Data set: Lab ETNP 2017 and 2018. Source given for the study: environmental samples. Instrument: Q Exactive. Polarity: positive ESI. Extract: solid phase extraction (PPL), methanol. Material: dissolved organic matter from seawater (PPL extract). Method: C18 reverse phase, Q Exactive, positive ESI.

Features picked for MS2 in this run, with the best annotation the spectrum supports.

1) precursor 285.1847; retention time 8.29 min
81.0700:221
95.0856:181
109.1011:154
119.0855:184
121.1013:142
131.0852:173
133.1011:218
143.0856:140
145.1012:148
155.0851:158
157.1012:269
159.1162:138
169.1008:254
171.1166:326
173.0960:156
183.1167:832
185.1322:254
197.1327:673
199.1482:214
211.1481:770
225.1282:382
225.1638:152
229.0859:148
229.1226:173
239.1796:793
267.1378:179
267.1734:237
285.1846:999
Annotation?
Composition C19H25O2+; not identified further.
Peak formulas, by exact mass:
  81.0700: C6H9+
  95.0856: C7H11+
  109.1011: C8H13+
  119.0855: C9H11+
  131.0852: C10H11+
  143.0856: C11H11+
  155.0851: C12H11+
  157.1012: C12H13+
  169.1008: C13H13+
  171.1166: C13H15+
  173.0960: C12H13O+
  183.1167: C14H15+
  185.1322: C14H17+
  197.1327: C15H17+ (loss of C4H8O2)
  199.1482: C15H19+ (loss of C4H6O2)
  211.1481: C16H19+ (loss of C3H6O2)
  225.1282: C16H17O+ (loss of C3H8O)
  225.1638: C17H21+ (loss of C2H4O2)
  229.1226: C15H17O2+ (loss of C4H8)
  239.1796: C18H23+ (loss of CH2O2)
  267.1734: C19H23O+ (loss of H2O)
  285.1846: C19H25O2+ precursor

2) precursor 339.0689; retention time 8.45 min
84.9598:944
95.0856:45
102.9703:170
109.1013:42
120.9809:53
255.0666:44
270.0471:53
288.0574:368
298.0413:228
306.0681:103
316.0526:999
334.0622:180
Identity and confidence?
Unknown.

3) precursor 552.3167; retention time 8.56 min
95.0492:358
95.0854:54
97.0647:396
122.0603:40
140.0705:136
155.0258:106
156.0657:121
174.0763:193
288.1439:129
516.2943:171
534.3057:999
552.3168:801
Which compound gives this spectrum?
Precursor ion composition C29H46NO9+; no structure assigned.
Peak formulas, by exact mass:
  95.0492: C6H7O+
  95.0854: C7H11+
  97.0647: C6H9O+
  122.0603: C7H8NO+
  140.0705: C7H10NO2+
  156.0657: C7H10NO3+
  174.0763: C7H12NO4+
  288.1439: C13H22NO6+
  516.2943: C29H42NO7+ (loss of 2 H2O)
  534.3057: C29H44NO8+ (loss of H2O)
  552.3168: C29H46NO9+ precursor
